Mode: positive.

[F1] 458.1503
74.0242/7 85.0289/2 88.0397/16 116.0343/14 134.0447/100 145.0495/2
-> Fragment formulas: 134.0447 C4H8NO4+, 116.0343 C4H6NO3+, 88.0397 C3H6NO2+, 74.0242 C2H4NO2+. The ion is C16H28NO14+. Likely class: Carboxylic acids and derivatives. Estimated probability 1.00. Elutes at 113 s.

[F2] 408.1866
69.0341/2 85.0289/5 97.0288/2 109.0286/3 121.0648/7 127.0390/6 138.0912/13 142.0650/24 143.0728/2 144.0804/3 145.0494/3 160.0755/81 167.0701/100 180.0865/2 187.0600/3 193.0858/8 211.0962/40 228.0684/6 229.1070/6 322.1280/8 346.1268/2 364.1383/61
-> Peaks explained: 167.0701 C9H11O3+, 160.0755 C10H10NO+. The ion is C17H30NO10+. Estimated probability 1.00. Elutes at 116 s.

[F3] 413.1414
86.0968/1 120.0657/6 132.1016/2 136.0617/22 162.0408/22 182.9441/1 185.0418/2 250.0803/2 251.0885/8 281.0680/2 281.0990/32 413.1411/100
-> Peaks explained: 136.0617 C5H6N5+, 120.0657 C4H10NO3+. N6-Threonylcarbamoyladenosine, CC(O)C(NC(=O)Nc1ncnc2c1ncn2C1OC(CO)C(O)C1O)C(=O)O or a close isomer (C15H20N6O8, [M+H]+). Estimated probability 0.92. Elutes at 116 s.
Ranked candidates for C15H20N6O8 [M+H]+: 0.45 N6-Threonylcarbamoyladenosine, CC(O)C(NC(=O)Nc1ncnc2c1ncn2C1OC(CO)C(O)C1O)C(=O)O; 0.55 something else

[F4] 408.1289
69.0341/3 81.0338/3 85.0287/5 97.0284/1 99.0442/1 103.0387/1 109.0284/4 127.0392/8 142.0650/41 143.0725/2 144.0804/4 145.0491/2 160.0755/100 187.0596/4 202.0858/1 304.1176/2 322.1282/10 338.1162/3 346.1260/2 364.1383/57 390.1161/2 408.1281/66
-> Assigned ions: 364.1383 C18H22NO7+, 160.0755 C10H10NO+, 142.0650 C10H8N+. The ion is C19H22NO9+. Estimated probability 0.95. Elutes at 165 s.

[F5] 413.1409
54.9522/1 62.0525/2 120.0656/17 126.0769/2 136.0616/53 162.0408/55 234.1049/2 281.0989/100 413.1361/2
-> Peaks explained: 136.0616 C5H6N5+, 120.0656 C4H10NO3+. N6-Threonylcarbamoyladenosine, CC(O)C(NC(=O)Nc1ncnc2c1ncn2C1OC(CO)C(O)C1O)C(=O)O or a close isomer (C15H20N6O8, [M+H]+). Likely class: Purine nucleosides. Estimated probability 0.94. Elutes at 201 s.
Ranked candidates for C15H20N6O8 [M+H]+: 0.38 N6-Threonylcarbamoyladenosine, CC(O)C(NC(=O)Nc1ncnc2c1ncn2C1OC(CO)C(O)C1O)C(=O)O; 0.62 something else

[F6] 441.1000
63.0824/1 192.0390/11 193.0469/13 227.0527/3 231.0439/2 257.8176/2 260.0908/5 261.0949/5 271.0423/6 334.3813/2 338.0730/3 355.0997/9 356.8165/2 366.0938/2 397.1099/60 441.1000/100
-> Fragment formulas: 397.1099 C16H22NaO10+, 355.0997 C14H20NaO9+, 271.0423 C9H12NaO8+, 261.0949 C9H18NaO7+, 227.0527 C8H12NaO6+, 193.0469 C8H10NaO4+. Likely formula C17H22O12 ([M+Na]+, ion C17H22NaO12+). Estimated probability 0.98. Elutes at 202 s.
Ranked candidates for C17H22O12 [M+Na]+: 0.13 COc1cc(O)cc(OC)c1OC1OC(COC(=O)CC(=O)O)C(O)C(O)C1O (in silico); 0.11 COc1cc(OC2OC(COC(=O)CC(=O)O)C(O)C(O)C2O)cc(OC)c1O (in silico); 0.76 something else

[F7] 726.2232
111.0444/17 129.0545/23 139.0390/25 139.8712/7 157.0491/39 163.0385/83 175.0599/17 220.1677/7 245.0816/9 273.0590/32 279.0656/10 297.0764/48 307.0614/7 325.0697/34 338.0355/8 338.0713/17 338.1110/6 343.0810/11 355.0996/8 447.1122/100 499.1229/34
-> Assigned ions: 447.1122 C18H23O13+, 297.0764 C17H13O5+, 163.0385 C9H7O3+, 157.0491 C7H9O4+. The ion is C32H40NO18+. Estimated probability 0.94. Elutes at 205 s.

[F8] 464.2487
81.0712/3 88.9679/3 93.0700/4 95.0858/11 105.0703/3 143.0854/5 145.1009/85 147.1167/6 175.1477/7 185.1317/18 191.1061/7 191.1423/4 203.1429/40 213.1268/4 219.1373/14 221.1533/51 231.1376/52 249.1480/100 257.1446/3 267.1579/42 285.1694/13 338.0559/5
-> Assigned ions: 249.1480 C15H21O3+, 231.1376 C15H19O2+, 221.1533 C14H21O2+, 145.1009 C11H13+. Likely formula C21H34O10 ([M+NH4]+, ion C21H38NO10+). Estimated probability 0.99. Elutes at 216 s.

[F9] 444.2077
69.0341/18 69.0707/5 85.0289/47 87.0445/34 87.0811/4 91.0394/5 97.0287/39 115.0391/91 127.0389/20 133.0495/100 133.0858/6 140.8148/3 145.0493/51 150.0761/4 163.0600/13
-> Assigned ions: 145.0493 C6H9O4+, 133.0495 C5H9O4+, 115.0391 C5H7O3+, 97.0287 C5H5O2+, 87.0445 C4H7O2+, 85.0289 C4H5O2+. Likely formula C17H30O12 ([M+NH4]+, ion C17H34NO12+). Estimated probability 0.91. Elutes at 220 s.

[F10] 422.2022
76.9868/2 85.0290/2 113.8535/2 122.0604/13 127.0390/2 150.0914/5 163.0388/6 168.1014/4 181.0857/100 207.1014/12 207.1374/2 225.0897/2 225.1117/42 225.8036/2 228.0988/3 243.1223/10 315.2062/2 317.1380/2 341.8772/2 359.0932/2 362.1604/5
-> Peaks explained: 243.1223 C12H19O5+, 225.1117 C12H17O4+, 207.1014 C12H15O3+, 181.0857 C10H13O3+, 163.0388 C9H7O3+, 150.0914 C9H12NO+. Likely formula C18H28O10 ([M+NH4]+, ion C18H32NO10+). Estimated probability 0.96. Elutes at 221 s.

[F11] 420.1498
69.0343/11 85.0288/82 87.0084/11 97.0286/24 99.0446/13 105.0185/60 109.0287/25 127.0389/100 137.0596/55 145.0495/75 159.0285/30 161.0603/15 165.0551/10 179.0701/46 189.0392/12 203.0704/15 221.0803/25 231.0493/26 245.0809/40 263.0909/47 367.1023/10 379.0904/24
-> Likely formula C17H22O11 ([M+NH4]+, ion C17H26NO11+). Estimated probability 0.99. Elutes at 221 s.
Ranked candidates for C17H22O11 [M+NH4]+: 0.13 O=C(O)CC(=O)OCC1OC(OCCc2ccc(O)c(O)c2)C(O)C(O)C1O (in silico); 0.87 something else

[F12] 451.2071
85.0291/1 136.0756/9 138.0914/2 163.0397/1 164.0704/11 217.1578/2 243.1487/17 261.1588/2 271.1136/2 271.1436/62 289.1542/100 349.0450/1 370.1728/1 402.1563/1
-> Peaks explained: 289.1542 C16H21N2O3+, 271.1436 C16H19N2O2+, 243.1487 C15H19N2O+, 164.0704 C9H10NO2+, 136.0756 C8H10NO+. Likely formula C22H30N2O8 ([M+H]+, ion C22H31N2O8+). Estimated probability 0.91. Elutes at 222 s.

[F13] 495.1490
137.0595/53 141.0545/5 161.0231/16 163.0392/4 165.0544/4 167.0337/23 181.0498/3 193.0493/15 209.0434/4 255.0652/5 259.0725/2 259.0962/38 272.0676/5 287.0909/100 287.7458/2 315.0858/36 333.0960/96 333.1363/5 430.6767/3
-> Main product ions: 333.0960 C17H17O7+, 287.0909 C16H15O5+, 137.0595 C8H9O2+. The ion is C23H27O12+. Estimated probability 0.99. Elutes at 223 s.

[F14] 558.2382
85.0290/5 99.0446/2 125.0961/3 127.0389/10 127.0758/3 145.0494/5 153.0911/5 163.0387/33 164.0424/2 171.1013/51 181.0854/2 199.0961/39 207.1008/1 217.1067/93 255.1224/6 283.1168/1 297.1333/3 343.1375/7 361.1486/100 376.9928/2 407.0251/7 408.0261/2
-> Fragment formulas: 361.1486 C16H25O9+, 217.1067 C10H17O5+, 199.0961 C10H15O4+, 171.1013 C9H15O3+, 163.0387 C9H7O3+, 127.0389 C6H7O3+. Likely formula C22H36O15 ([M+NH4]+, ion C22H40NO15+). Estimated probability 0.98. Elutes at 224 s.

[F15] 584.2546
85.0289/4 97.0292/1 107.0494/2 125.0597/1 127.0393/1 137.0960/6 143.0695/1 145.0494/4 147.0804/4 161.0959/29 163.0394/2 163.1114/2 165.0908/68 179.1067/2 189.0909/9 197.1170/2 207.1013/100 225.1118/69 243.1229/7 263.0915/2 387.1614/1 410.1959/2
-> Main product ions: 225.1118 C12H17O4+, 207.1013 C12H15O3+, 165.0908 C10H13O2+. Likely formula C24H38O15 ([M+NH4]+, ion C24H42NO15+). Estimated probability 0.99. Elutes at 229 s.

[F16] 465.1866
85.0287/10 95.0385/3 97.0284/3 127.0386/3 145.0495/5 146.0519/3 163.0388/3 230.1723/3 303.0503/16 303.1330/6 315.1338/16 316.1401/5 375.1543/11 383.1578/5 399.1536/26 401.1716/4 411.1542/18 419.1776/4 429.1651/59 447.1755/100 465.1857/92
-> Peaks explained: 447.1755 C22H27N2O8+, 429.1651 C22H25N2O7+, 411.1542 C22H23N2O6+, 315.1338 C17H19N2O4+. Ion C22H29N2O9+; neutral C22H28N2O9, RDBE 10; structure open. Elutes at 234 s.

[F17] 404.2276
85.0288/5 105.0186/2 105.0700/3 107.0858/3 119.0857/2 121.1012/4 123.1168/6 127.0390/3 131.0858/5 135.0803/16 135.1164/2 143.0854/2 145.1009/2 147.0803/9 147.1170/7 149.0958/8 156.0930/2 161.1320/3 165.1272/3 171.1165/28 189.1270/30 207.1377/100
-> Assigned ions: 207.1377 C13H19O2+, 189.1270 C13H17O+, 171.1165 C13H15+, 135.0803 C9H11O+. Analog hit: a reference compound | CC(=O)CCC1=C(C)C(OC2OC(CO)C(O)C(O)C2O)C(O)CC1(C)C | [M+NH4]+ | delta -2.0157 | -H2. So [M+NH4]+ of C19H30O8. The link is tentative. Elutes at 234 s.

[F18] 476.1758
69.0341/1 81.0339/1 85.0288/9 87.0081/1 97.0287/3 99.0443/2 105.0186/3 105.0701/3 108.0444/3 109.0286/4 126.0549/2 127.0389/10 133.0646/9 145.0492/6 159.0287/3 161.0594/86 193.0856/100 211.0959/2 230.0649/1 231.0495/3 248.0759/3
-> Assigned ions: 193.0856 C11H13O3+, 161.0594 C10H9O2+. Likely formula C20H26O12 ([M+NH4]+, ion C20H30NO12+). Estimated probability 0.99. Elutes at 234 s.
Ranked candidates for C20H26O12 [M+NH4]+: 0.20 COc1cc(C=CCO)cc(OC)c1OC1OC(COC(=O)CC(=O)O)C(O)C(O)C1O (in silico); 0.80 something else

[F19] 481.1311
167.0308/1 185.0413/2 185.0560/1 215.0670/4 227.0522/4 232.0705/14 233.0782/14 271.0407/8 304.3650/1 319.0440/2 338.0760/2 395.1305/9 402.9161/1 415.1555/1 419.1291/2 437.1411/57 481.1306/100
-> Assigned ions: 437.1411 C19H26NaO10+, 395.1305 C17H24NaO9+, 233.0782 C11H14NaO4+, 227.0522 C8H12NaO6+, 215.0670 C11H12NaO3+. Likely formula C20H26O12 ([M+Na]+, ion C20H26NaO12+). Estimated probability 0.96. Elutes at 235 s.
Ranked candidates for C20H26O12 [M+Na]+: 0.20 COc1cc(C=CCO)cc(OC)c1OC1OC(COC(=O)CC(=O)O)C(O)C(O)C1O (in silico); 0.80 something else

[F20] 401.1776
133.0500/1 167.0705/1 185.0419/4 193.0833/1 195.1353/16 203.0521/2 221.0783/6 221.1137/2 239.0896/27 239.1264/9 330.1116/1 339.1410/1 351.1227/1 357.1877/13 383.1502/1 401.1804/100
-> Likely formula C17H30O9 ([M+Na]+, ion C17H30NaO9+). Estimated probability 0.98. Elutes at 239 s.
Ranked candidates for C17H30O9 [M+Na]+: 0.06 CC(CCCCCCC(=O)CC(=O)O)OC1OC(CO)C(O)C(O)C1O (in silico); 0.05 O=C(O)CC(=O)CCCCCCCCOC1OC(CO)C(O)C(O)C1O (in silico); 0.89 something else

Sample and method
Source: Senecio
Mass spectrometer: Orbitrap Fusion
Material: leaf
Setting: botanical garden, adult live plants
Dataset: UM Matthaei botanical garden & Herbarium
